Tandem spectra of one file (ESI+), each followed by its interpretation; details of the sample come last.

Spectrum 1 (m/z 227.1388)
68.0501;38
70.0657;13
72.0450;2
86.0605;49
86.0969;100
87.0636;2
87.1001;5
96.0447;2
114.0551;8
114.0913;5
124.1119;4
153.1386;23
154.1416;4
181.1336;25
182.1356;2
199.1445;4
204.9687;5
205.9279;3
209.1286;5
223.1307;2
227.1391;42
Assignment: Ion C11H19N2O3+, likely [M+H]+ of C11H18N2O3; structure open. (p = 0.94). Retention 1.6 min.
Peaks: 68.0501 = C4H6N+ (loss of C7H13NO3); 70.0657 = C4H8N+ (loss of C7H11NO3); 86.0605 = C4H8NO+ (loss of C7H11NO2); 86.0969 = C5H12N+ (loss of C6H7NO3); 114.0551 = C5H8NO2+ (loss of C6H11NO); 114.0913 = C6H12NO+ (loss of C5H7NO2); 153.1386 = C9H17N2+ (loss of C2H2O3); 181.1336 = C10H17N2O+ (loss of CH2O2); 199.1445 = C10H19N2O2+ (loss of CO); 209.1286 = C11H17N2O2+ (loss of H2O); 227.1391 = C11H19N2O3+ (precursor)
Candidates for C11H18N2O3 [M+H]+, with the chance of each: 0.27 CC(C)CC1NC(=O)C2C(O)CCN2C1=O; 0.12 cyclo(L-Leu-L-4-Hyp), CC(C)CC1NC(=O)C2CC(O)CN2C1=O; 0.09 cyclo(2-Hydroxy-Pro-Leu), CC(C)CC1NC(=O)C2(O)CCCN2C1=O; 0.06 CCC(C)C1NC(=O)C2C(O)CCN2C1=O; 0.06 CC(C)CC1N=C(O)C2CCC(O)N2C1=O; 0.40 not listed

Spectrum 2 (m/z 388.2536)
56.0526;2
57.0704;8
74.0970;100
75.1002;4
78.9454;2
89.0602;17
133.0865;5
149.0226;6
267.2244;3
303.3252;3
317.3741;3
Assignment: Ion formula C16H38NO9+; adduct and structure open. (p = 0.91). Retention 2.0 min.
Peaks: 57.0704 = C4H9+; 89.0602 = C4H9O2+; 133.0865 = C6H13O3+

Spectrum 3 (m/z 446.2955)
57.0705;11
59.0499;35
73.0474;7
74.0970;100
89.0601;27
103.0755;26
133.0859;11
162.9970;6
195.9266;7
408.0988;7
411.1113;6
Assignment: Ion formula C19H44NO10+; adduct and structure open. Class: Organooxygen compounds. (p = 0.99). Retention 1.9 min.
Peaks: 57.0705 = C4H9+; 59.0499 = C3H7O+; 89.0601 = C4H9O2+; 103.0755 = C5H11O2+; 133.0859 = C6H13O3+

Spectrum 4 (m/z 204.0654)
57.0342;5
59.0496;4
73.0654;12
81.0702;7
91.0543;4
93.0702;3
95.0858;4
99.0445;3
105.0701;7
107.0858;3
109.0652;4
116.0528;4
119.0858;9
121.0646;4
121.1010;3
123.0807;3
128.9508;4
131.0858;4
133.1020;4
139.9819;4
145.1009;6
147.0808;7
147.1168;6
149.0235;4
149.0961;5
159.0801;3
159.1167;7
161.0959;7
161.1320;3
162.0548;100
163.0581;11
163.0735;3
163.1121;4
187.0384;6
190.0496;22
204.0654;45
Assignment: Ion C11H10NO3+, likely [M+H]+ of C11H9NO3; structure open. (p = 0.97). Retention 2.4 min.
Peaks: 57.0342 = C3H5O+ (loss of C8H5NO2); 105.0701 = C8H9+ (loss of C3HNO3); 149.0235 = C8H5O3+ (loss of C3H5N); 162.0548 = C9H8NO2+ (loss of C2H2O); 190.0496 = C10H8NO3+ (loss of CH2); 204.0654 = C11H10NO3+ (precursor)

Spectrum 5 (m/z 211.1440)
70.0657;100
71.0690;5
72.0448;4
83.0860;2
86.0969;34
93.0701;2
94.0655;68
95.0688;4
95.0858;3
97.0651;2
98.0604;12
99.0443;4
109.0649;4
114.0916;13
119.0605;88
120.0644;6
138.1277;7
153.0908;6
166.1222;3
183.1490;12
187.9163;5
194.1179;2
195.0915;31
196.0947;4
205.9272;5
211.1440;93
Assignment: Ion C11H19N2O2+, likely [M+H]+ of C11H18N2O2; structure open. (p = 0.94). Retention 2.2 min.
Peaks: 70.0657 = C4H8N+ (loss of C7H11NO2); 86.0969 = C5H12N+ (loss of C6H7NO2); 94.0655 = C6H8N+ (loss of C5H11NO2); 98.0604 = C5H8NO+ (loss of C6H11NO); 114.0916 = C6H12NO+ (loss of C5H7NO); 138.1277 = C9H16N+ (loss of C2H3NO2); 153.0908 = C9H13O2+ (loss of C2H6N2); 183.1490 = C10H19N2O+ (loss of CO); 211.1440 = C11H19N2O2+ (precursor)
Candidates for C11H18N2O2 [M+H]+, with the chance of each: 0.30 Cyclo(proline-leucine), CC(C)CC1NC(=O)C2CCCN2C1=O; 0.70 not listed

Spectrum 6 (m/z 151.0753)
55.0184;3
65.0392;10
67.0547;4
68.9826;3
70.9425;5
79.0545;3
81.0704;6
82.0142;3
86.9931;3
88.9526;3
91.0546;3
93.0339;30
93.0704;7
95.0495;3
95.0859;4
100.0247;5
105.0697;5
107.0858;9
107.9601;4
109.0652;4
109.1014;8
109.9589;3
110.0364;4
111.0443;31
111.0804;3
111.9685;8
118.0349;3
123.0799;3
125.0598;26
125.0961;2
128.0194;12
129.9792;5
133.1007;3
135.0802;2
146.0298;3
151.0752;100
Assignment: Best ion formula, uncertain: C9H11O2+. (p = 0.59). Retention 2.4 min.
Peaks: 55.0184 = C3H3O+ (loss of C6H8O); 65.0392 = C5H5+ (loss of C4H6O2); 67.0547 = C5H7+ (loss of C4H4O2); 79.0545 = C6H7+ (loss of C3H4O2); 81.0704 = C6H9+ (loss of C3H2O2); 91.0546 = C7H7+ (loss of C2H4O2); 93.0339 = C6H5O+ (loss of C3H6O); 93.0704 = C7H9+ (loss of C2H2O2); 95.0495 = C6H7O+ (loss of C3H4O); 95.0859 = C7H11+ (loss of C2O2); 105.0697 = C8H9+ (loss of CH2O2); 107.0858 = C8H11+ (loss of CO2); 109.0652 = C7H9O+ (loss of C2H2O); 110.0364 = C6H6O2+•; 111.0443 = C6H7O2+ (loss of C3H4); 123.0799 = C8H11O+ (loss of CO); 125.0598 = C7H9O2+ (loss of C2H2); 151.0752 = C9H11O2+ (precursor)

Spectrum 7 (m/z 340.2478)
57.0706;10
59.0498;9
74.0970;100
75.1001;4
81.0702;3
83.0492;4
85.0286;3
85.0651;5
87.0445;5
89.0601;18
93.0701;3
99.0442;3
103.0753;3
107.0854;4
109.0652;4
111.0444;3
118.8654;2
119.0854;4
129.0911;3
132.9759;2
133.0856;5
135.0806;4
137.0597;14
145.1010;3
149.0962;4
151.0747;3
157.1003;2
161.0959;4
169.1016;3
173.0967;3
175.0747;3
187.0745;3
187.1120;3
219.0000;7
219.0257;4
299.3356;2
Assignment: Ion formula C19H34NO4+; adduct and structure open. (p = 1.00). Retention 2.6 min.
Peaks: 57.0706 = C4H9+; 59.0498 = C3H7O+; 85.0651 = C5H9O+; 87.0445 = C4H7O2+; 135.0806 = C9H11O+; 137.0597 = C8H9O2+; 161.0959 = C11H13O+ (loss of C8H21NO3)

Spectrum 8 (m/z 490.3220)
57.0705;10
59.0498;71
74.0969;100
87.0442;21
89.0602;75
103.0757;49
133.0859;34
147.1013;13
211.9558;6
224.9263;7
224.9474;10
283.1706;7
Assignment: Ion formula C21H48NO11+; adduct and structure open. (p = 0.92). Retention 2.2 min.
Peaks: 57.0705 = C4H9+; 59.0498 = C3H7O+; 87.0442 = C4H7O2+; 89.0602 = C4H9O2+; 103.0757 = C5H11O2+; 133.0859 = C6H13O3+; 147.1013 = C7H15O3+

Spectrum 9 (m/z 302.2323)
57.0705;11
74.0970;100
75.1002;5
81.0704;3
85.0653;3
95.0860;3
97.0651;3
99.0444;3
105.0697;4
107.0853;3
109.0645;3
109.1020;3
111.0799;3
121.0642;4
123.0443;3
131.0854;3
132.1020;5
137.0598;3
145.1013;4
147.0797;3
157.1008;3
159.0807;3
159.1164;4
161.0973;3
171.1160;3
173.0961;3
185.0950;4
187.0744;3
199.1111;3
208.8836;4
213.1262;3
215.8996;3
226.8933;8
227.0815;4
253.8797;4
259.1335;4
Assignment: Ion formula C16H32NO4+; adduct and structure open. (p = 0.97). Retention 2.5 min.
Peaks: 57.0705 = C4H9+; 145.1013 = C11H13+ (loss of C5H19NO4)

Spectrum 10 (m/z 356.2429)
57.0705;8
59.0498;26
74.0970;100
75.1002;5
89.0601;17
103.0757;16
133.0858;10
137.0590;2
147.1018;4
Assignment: Ion formula C19H34NO5+; adduct and structure open. (p = 0.95). Retention 2.2 min.
Peaks: 57.0705 = C4H9+; 59.0498 = C3H7O+; 103.0757 = C5H11O2+; 147.1018 = C7H15O3+

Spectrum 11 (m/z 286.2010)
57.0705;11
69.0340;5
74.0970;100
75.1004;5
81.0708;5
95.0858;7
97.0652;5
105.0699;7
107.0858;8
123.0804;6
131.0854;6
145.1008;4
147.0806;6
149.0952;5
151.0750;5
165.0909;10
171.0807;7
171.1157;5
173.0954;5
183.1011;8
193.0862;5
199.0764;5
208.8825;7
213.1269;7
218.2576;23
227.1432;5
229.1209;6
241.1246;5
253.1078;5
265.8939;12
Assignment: Ion formula C15H28NO4+; adduct and structure open. (p = 0.92). Retention 2.1 min.
Peaks: 57.0705 = C4H9+; 69.0340 = C4H5O+; 74.0970 = C4H12N+; 81.0708 = C6H9+; 95.0858 = C7H11+ (loss of C8H17NO4); 97.0652 = C6H9O+ (loss of C9H19NO3); 105.0699 = C8H9+ (loss of C7H19NO4); 107.0858 = C8H11+ (loss of C7H17NO4); 123.0804 = C8H11O+ (loss of C7H17NO3); 131.0854 = C10H11+ (loss of C5H17NO4); 145.1008 = C11H13+ (loss of C4H15NO4); 147.0806 = C10H11O+ (loss of C5H17NO3); 151.0750 = C9H11O2+ (loss of C6H17NO2); 183.1011 = C10H15O3+ (loss of C5H13NO)

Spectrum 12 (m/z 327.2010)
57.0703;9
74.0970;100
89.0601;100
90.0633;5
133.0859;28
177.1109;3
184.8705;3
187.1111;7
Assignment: heptaethylene glycol, OCCOCCOCCOCCOCCOCCOCCO; C14H30O8, [M+H]+. No standard was run. Class: Organooxygen compounds. (p = 0.95). Retention 1.6 min.
Peaks: 57.0703 = C4H9+; 89.0601 = C4H9O2+ (piece *CCOCCO); 133.0859 = C6H13O3+ (piece *CCOCCOCCO)
Candidates for C14H30O8 [M+H]+, with the chance of each: 0.95 heptaethylene glycol, OCCOCCOCCOCCOCCOCCOCCO; 0.05 not listed

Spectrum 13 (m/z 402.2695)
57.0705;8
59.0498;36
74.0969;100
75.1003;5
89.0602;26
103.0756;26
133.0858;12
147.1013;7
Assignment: Ion formula C17H40NO9+; adduct and structure open. Class: Organooxygen compounds. (p = 0.97). Retention 2.4 min.
Peaks: 57.0705 = C4H9+; 59.0498 = C3H7O+; 89.0602 = C4H9O2+; 103.0756 = C5H11O2+; 133.0858 = C6H13O3+; 147.1013 = C7H15O3+

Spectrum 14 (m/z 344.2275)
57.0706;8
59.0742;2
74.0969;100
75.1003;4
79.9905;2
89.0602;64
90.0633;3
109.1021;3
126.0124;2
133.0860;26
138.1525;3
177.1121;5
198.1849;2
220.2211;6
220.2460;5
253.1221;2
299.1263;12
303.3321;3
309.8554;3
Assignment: Ion formula C14H34NO8+; adduct and structure open. Class: Organooxygen compounds. (p = 1.00). Retention 1.6 min.
Peaks: 57.0706 = C4H9+; 89.0602 = C4H9O2+; 133.0860 = C6H13O3+; 177.1121 = C8H17O4+ (loss of C6H17NO4)

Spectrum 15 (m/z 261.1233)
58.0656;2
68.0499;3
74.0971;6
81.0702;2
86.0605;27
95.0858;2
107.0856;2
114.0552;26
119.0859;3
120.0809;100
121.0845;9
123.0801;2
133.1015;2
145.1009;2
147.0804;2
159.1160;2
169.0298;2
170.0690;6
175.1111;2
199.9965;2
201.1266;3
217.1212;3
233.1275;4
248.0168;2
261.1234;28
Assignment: Ion C14H17N2O3+, likely [M+H]+ of C14H16N2O3; structure open. Class: Carboxylic acids and derivatives. (p = 0.96). Retention 2.0 min.
Peaks: 74.0971 = C4H12N+ (loss of C10H5NO3); 86.0605 = C4H8NO+ (loss of C10H9NO2); 114.0552 = C5H8NO2+ (loss of C9H9NO); 120.0809 = C8H10N+ (loss of C6H7NO3); 261.1234 = C14H17N2O3+ (precursor)
Candidates for C14H16N2O3 [M+H]+, with the chance of each: 0.30 cyclo(Phe-4-Hyp), O=C1C(Cc2ccccc2)N=C(O)C2CC(O)CN12; 0.29 cyclo(-L-Phe-D-6-Hyp), O=C1C(Cc2ccccc2)N=C(O)C2(O)CCCN12; 0.41 not listed

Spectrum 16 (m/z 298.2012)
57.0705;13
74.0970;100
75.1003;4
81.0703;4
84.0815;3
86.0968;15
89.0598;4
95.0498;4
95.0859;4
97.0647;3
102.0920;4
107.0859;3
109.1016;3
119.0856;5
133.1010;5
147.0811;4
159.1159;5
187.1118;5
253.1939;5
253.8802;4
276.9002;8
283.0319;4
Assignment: Ion formula C16H28NO4+; adduct and structure open. (p = 0.99). Retention 1.7 min.
Peaks: 57.0705 = C4H9+; 119.0856 = C9H11+ (loss of C7H17NO4); 133.1010 = C10H13+ (loss of C6H15NO4); 187.1118 = C13H15O+ (loss of C3H13NO3)

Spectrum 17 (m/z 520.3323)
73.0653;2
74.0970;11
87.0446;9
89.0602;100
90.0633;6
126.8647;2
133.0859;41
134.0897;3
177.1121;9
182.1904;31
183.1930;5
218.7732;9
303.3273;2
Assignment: Ion formula C22H50NO12+; adduct and structure open. (p = 0.98). Retention 2.6 min.
Peaks: 87.0446 = C4H7O2+; 89.0602 = C4H9O2+; 133.0859 = C6H13O3+; 177.1121 = C8H17O4+; 182.1904 = C12H24N+

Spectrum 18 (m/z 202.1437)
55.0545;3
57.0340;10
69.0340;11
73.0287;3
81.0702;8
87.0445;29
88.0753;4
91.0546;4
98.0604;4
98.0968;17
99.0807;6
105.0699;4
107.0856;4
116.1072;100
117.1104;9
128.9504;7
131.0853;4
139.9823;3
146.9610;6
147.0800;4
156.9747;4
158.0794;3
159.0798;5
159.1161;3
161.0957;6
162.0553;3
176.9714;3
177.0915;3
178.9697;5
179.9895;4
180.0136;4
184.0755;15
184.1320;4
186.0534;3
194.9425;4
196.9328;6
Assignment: Ion formula C10H20NO3+; adduct and structure open. (p = 0.96). Retention 1.7 min.
Peaks: 57.0340 = C3H5O+ (loss of C7H15NO2); 69.0340 = C4H5O+ (loss of C6H15NO2); 81.0702 = C6H9+ (loss of C4H11NO3); 87.0445 = C4H7O2+ (loss of C6H13NO); 98.0604 = C5H8NO+ (loss of C5H12O2); 98.0968 = C6H12N+ (loss of C4H8O3); 99.0807 = C6H11O+ (loss of C4H9NO2); 105.0699 = C8H9+ (loss of C2H11NO3); 116.1072 = C6H14NO+ (loss of C4H6O2); 131.0853 = C10H11+ (loss of H9NO3)

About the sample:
Source given for the study: environmental samples
Instrument: Q Exactive HF
Preparation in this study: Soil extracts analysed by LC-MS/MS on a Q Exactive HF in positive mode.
Setting: forest
Material: forest soil
Method: positive mode LC-MS/MS, Q Exactive HF
Dataset: Tuebingen Forest Soil Meta-Metabolome
Accession: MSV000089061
